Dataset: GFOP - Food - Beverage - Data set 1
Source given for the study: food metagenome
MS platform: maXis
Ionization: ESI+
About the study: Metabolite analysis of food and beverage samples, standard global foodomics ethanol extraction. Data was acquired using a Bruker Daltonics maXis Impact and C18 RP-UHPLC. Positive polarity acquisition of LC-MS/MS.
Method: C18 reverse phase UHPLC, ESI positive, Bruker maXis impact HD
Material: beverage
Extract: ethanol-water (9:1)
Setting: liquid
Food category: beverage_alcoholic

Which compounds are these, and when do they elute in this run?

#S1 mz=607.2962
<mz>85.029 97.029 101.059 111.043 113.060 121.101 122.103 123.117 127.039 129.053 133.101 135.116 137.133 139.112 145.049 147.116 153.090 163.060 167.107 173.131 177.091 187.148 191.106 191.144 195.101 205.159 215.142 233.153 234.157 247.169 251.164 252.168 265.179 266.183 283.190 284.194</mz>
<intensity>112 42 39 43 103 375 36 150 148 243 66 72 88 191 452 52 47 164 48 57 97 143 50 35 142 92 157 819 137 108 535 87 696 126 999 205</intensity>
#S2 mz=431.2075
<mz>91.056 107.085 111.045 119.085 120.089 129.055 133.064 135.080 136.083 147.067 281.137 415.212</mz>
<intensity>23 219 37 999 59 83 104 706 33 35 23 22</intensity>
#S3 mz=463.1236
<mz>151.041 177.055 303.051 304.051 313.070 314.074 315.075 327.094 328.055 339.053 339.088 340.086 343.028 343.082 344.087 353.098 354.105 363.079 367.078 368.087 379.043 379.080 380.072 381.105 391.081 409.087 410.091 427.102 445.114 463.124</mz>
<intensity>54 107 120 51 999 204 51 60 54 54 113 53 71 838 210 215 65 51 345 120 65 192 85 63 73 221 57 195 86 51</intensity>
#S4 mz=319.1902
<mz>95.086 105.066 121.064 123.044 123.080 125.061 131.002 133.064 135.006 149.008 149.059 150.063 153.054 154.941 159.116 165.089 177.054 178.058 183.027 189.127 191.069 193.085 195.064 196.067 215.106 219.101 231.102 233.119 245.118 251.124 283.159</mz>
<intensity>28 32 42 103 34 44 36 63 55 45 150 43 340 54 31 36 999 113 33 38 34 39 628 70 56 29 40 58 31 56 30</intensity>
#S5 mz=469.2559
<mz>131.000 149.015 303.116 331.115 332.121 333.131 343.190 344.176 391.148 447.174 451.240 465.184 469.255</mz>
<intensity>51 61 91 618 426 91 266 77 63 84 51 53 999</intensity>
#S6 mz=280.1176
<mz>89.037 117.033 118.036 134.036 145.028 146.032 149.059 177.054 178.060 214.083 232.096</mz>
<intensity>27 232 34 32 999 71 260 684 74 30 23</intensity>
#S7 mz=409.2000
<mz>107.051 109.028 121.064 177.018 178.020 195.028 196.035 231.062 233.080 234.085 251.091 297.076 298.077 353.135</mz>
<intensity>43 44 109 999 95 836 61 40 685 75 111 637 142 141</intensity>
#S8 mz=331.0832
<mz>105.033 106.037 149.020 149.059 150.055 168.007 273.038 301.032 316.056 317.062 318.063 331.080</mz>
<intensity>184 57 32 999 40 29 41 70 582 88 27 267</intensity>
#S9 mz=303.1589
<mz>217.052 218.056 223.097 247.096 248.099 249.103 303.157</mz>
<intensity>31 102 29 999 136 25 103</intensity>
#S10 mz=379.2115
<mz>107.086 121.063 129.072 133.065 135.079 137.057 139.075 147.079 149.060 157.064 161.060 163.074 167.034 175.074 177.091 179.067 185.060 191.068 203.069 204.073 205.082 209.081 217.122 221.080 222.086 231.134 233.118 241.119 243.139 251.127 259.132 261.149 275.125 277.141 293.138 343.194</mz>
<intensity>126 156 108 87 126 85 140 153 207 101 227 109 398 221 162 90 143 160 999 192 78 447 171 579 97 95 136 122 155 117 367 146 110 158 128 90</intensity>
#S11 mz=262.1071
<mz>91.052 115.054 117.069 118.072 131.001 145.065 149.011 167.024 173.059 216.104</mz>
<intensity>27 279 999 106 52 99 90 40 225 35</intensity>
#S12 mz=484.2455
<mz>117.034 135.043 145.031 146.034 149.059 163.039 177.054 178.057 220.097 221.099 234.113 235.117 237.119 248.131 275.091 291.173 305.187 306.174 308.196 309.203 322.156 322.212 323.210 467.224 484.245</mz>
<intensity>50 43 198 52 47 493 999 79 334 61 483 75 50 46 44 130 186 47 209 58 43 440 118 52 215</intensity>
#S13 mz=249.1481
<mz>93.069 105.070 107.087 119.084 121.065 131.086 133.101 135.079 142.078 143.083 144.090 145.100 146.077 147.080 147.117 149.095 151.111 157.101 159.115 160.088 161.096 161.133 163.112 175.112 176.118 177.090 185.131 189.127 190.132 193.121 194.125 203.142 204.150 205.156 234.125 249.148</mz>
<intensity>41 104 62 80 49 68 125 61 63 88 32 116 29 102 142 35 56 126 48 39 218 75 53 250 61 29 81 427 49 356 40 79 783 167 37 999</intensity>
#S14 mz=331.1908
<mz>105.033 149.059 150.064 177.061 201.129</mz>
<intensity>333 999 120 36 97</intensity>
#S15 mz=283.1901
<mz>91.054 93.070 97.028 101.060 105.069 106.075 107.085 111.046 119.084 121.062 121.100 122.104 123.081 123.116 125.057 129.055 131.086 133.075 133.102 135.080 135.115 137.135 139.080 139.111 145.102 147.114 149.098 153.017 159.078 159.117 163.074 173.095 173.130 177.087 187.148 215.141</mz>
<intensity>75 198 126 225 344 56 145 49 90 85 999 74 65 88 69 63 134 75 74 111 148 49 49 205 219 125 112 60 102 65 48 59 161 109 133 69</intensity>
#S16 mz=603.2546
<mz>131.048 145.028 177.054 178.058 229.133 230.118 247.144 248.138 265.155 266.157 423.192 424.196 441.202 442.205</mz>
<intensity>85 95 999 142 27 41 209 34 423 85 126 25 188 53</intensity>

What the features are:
S1 (607.2962): Ion formula C28H47O14+; adduct and structure open. Retention time: 273 s.
Peak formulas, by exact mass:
- 283.190 C16H27O4+
- 265.179 C16H25O3+
- 251.164 C15H23O3+
- 247.169 C16H23O2+
- 233.153 C15H21O2+
- 215.142 C15H19O+
- 205.159 C14H21O+
- 195.101 C11H15O3+
- 191.106 C12H15O2+
- 187.148 C14H19+
- 177.091 C11H13O2+
- 173.131 C13H17+
- 167.107 C10H15O2+
- 163.060 C6H11O5+
- 153.090 C9H13O2+
- 147.116 C11H15+
- 145.049 C6H9O4+
- 139.112 C9H15O+
- 137.133 C10H17+
- 135.116 C10H15+
- 133.101 C10H13+
- 129.053 C6H9O3+
- 127.039 C6H7O3+
- 123.117 C9H15+
- 121.101 C9H13+
- 113.060 C6H9O2+
- 111.043 C6H7O2+
- 97.029 C5H5O2+
- 85.029 C4H5O2+
S2 (431.2075): Ion formula C24H31O7+; adduct and structure open. Retention time: 371 s.
Peak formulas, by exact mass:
- 135.080 C9H11O+
- 133.064 C9H9O+
- 129.055 C6H9O3+
- 119.085 C9H11+
- 107.085 C8H11+
S3 (463.1236): Ion formula C22H23O11+; adduct and structure open. Likely class: Flavonoids. Retention time: 228 s.
Peak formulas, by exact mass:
- 463.124 precursor
- 427.102 C22H19O9+ loss of 2 H2O
- 391.081 C22H15O7+ loss of H8O4
- 379.080 C21H15O7+ loss of CH8O4
- 379.043 C20H11O8+ loss of C2H12O3
- 368.087 C20H16O7+•
- 343.082 C18H15O7+
- 343.028 C13H11O11+
- 313.070 C17H13O6+
S4 (319.1902): Likely formula C19H26O4 ([M+H]+, ion C19H27O4+). Retention time: 342 s.
Peak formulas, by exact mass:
- 215.106 C14H15O2+
- 195.064 C10H11O4+
- 177.054 C10H9O3+
- 153.054 C8H9O3+
- 149.059 C9H9O2+
- 133.064 C9H9O+
- 123.044 C7H7O2+
- 121.064 C8H9O+
S5 (469.2559): Likely formula C26H38O6 ([M+Na]+, ion C26H38NaO6+). Retention time: 381 s.
Peak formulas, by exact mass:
- 469.255 precursor
- 343.190 C21H27O4+
- 332.121 C16H21NaO6+•
- 331.115 C16H20NaO6+
S6 (280.1176): Ion formula C14H18NO5+; adduct and structure open. Retention time: 211 s.
Peak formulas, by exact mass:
- 177.054 C10H9O3+
- 149.059 C9H9O2+
- 145.028 C9H5O2+
- 117.033 C8H5O+
S7 (409.2000): [M+H]+ of 6,8-Diprenylnaringenin (C25H28O5); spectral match. CC(C)=CCc1c(O)c(CC=C(C)C)c2c(c1O)C(=O)CC(c1ccc(O)cc1)O2. Compound class: Phenylpropanoids and polyketides / Flavonoids. Retention time: 441 s.
Peak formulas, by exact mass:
- 297.076 C17H13O5+
- 251.091 C13H15O5+
- 233.080 C13H13O4+
- 195.028 C9H7O5+
- 177.018 C9H5O4+
- 121.064 C8H9O+
- 109.028 C6H5O2+
S8 (331.0832): Ion formula C17H15O7+; adduct and structure open. Likely class: Flavonoids. Confidence 0.99. Retention time: 298 s.
Peak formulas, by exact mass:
- 331.080 precursor
- 316.056 C16H12O7+•
- 273.038 C14H9O6+ loss of C3H6O
- 149.059 C9H9O2+
- 105.033 C7H5O+
S9 (303.1589): Likely formula C18H22O4 ([M+H]+, ion C18H23O4+). Retention time: 425 s.
Peak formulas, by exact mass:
- 303.157 precursor
- 247.096 C14H15O4+ loss of C4H8
- 218.056 C12H10O4+•
Possible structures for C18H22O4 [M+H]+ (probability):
- CCC(C)c1cc(=O)c2c(O)cc(O)c(CC=C(C)C)c2o1, p=21%
- terbucromil, CC(C)(C)c1cc(C(C)(C)C)c2oc(C(=O)O)cc(=O)c2c1, p=4%
- something else, p=75%
S10 (379.2115): Likely formula C21H30O6 ([M+H]+, ion C21H31O6+). Confidence 0.92. Retention time: 314 s.
Peak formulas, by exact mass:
- 293.138 C16H21O5+ loss of C5H10O
- 261.149 C16H21O3+
- 259.132 C16H19O3+
- 251.127 C14H19O4+
- 233.118 C14H17O3+
- 221.080 C12H13O4+
- 217.122 C14H17O2+
- 203.069 C12H11O3+
- 185.060 C12H9O2+
- 177.091 C11H13O2+
- 167.034 C8H7O4+
- 163.074 C10H11O2+
- 157.064 C11H9O+
- 139.075 C8H11O2+
- 133.065 C9H9O+
Possible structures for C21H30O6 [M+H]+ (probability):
- CCC(C)C(=O)C1=C(O)C(O)(CC=C(C)C)C(O)(C(=O)CC=C(C)C)C1=O, p=21%
- CC(C)=CCC1(O)C(=O)C(C(=O)CC(C)C)=C(O)C2=C1OC(C(C)(C)O)C2, p=4%
- something else, p=75%
S11 (262.1071): Ion formula C14H16NO4+; adduct and structure open. Confidence 0.95. Retention time: 277 s.
Peak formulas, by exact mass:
- 173.059 C11H9O2+ loss of C3H7NO2
- 117.069 C9H9+
- 115.054 C9H7+
S12 (484.2455): [M+H]+ of C26H33N3O6: Caffeoyl,feruloyl-spermidine, COc1cc(C=CC(=O)NCCCCNCCCNC(=O)C=Cc2ccc(O)c(O)c2)ccc1O, or an isomer much like it. Retention time: 215 s.
Peak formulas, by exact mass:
- 484.245 precursor
- 323.210 C21H27N2O+
- 322.212 C17H28N3O3+
- 308.196 C16H26N3O3+
- 305.187 C20H23N3+•
- 291.173 C21H23O+
- 275.091 C15H15O5+
- 177.054 C10H9O3+
- 163.039 C9H7O3+
- 149.059 C9H9O2+
- 135.043 C8H7O2+
Possible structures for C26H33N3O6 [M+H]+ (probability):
- Caffeoyl,feruloyl-spermidine, COc1cc(C=CC(=O)NCCCCNCCCNC(=O)C=Cc2ccc(O)c(O)c2)ccc1O, p=19%
- COc1cc(C=CC(=O)N(CCCCN)CCCNC(=O)C=Cc2ccc(O)c(O)c2)ccc1O (in silico), p=3%
- something else, p=78%
S13 (249.1481): Ion formula C15H21O3+; adduct and structure open. Confidence 1.00. Retention time: 300 s.
Peak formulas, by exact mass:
- 249.148 precursor
- 204.150 C14H20O+•
- 203.142 C14H19O+ loss of CH2O2
- 193.121 C12H17O2+ loss of C3H4O
- 189.127 C13H17O+ loss of C2H4O2
- 185.131 C14H17+ loss of CH2O2 + H2O
- 175.112 C12H15O+ loss of C3H6O2
- 163.112 C11H15O+ loss of C4H6O2
- 161.096 C11H13O+ loss of C4H8O2
- 157.101 C12H13+ loss of C3H8O3
- 151.111 C10H15O+ loss of C5H6O2
- 149.095 C10H13O+
- 147.117 C11H15+
- 147.080 C10H11O+
- 145.100 C11H13+
- 135.079 C9H11O+
- 133.101 C10H13+
- 121.065 C8H9O+
- 105.070 C8H9+
- 93.069 C7H9+
S14 (331.1908): Ion formula C20H27O4+; adduct and structure open. Retention time: 262 s.
Peak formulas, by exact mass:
- 149.059 C9H9O2+
- 105.033 C7H5O+
S15 (283.1901): Ion formula C16H27O4+; adduct and structure open. Confidence 0.91. Retention time: 278 s.
Peak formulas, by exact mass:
- 187.148 C14H19+ loss of C2H8O4
- 145.102 C11H13+
- 139.111 C9H15O+
- 135.080 C9H11O+
- 129.055 C6H9O3+
- 123.116 C9H15+
- 123.081 C8H11O+
- 121.100 C9H13+
- 107.085 C8H11+
- 105.069 C8H9+
- 101.060 C5H9O2+
- 97.028 C5H5O2+
- 93.070 C7H9+
- 91.054 C7H7+
S16 (603.2546): Likely formula C30H38N2O11 ([M+H]+, ion C30H39N2O11+). Retention time: 252 s.
Peak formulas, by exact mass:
- 441.202 C24H29N2O6+
- 423.192 C24H27N2O5+
- 265.155 C14H21N2O3+
- 247.144 C14H19N2O2+
- 230.118 C14H16NO2+
- 177.054 C10H9O3+
- 145.028 C9H5O2+
- 131.048 C9H7O+
Possible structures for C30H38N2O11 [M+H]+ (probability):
- COc1cc(C=CC(=O)NCCCCNC(=O)C=Cc2ccc(OC3OC(CO)C(O)C(O)C3O)c(OC)c2)ccc1O (in silico), p=16%
- something else, p=84%
